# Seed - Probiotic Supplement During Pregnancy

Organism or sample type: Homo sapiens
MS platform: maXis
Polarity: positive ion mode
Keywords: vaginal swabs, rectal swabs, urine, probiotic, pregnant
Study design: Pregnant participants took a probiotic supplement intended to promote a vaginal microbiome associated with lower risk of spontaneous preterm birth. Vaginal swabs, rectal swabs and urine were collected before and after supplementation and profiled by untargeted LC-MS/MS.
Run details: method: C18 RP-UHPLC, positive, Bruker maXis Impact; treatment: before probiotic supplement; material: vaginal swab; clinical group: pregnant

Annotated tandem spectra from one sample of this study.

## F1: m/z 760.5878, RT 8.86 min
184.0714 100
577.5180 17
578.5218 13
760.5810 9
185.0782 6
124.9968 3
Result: phosphatidylcholine; PC 34:1; C42H82NO8P; [M+H]+.

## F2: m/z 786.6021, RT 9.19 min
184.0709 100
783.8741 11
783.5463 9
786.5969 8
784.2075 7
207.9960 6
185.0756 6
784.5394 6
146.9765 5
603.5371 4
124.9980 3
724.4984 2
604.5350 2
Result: Lipid: PC 36:2 (C44H84NO8P, [M+H]+).

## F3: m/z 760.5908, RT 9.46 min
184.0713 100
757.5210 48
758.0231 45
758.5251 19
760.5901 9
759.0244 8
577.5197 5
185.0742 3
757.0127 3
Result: Level 3: PC 34:1 | C42H82NO8P | [M+H]+.

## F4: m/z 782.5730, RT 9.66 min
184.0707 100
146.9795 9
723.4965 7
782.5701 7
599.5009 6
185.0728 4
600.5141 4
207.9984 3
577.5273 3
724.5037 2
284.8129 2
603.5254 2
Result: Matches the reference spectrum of PC 34:1: C42H82NO8P, ion [M+Na]+. Belongs to phosphatidylcholine.

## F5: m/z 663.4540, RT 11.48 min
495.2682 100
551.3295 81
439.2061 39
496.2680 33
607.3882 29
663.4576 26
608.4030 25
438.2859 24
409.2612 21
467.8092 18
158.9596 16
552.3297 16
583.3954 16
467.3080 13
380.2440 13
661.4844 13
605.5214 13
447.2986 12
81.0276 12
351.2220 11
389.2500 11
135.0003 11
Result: Ion C42H64O4P+, likely [M+H]+ of C42H63O4P; structure open. (p = 0.90).
Possible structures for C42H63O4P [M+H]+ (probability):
0.47 Tris(2,4-di-tert-butylphenyl)phosphate, CC(C)(C)c1ccc(OP(=O)(Oc2ccc(C(C)(C)C)cc2C(C)(C)C)Oc2ccc(C(C)(C)C)cc2C(C)(C)C)c(C(C)(C)C)c1
0.08 tris(2,6-ditert-butylphenyl) phosphate, CC(C)(C)c1cccc(C(C)(C)C)c1OP(=O)(Oc1c(C(C)(C)C)cccc1C(C)(C)C)Oc1c(C(C)(C)C)cccc1C(C)(C)C
0.04 tris(2,5-ditert-butylphenyl) phosphate, CC(C)(C)c1ccc(C(C)(C)C)c(OP(=O)(Oc2cc(C(C)(C)C)ccc2C(C)(C)C)Oc2cc(C(C)(C)C)ccc2C(C)(C)C)c1
0.04 tris(2,3-ditert-butylphenyl) phosphate, CC(C)(C)c1cccc(OP(=O)(Oc2cccc(C(C)(C)C)c2C(C)(C)C)Oc2cccc(C(C)(C)C)c2C(C)(C)C)c1C(C)(C)C
0.37 something else
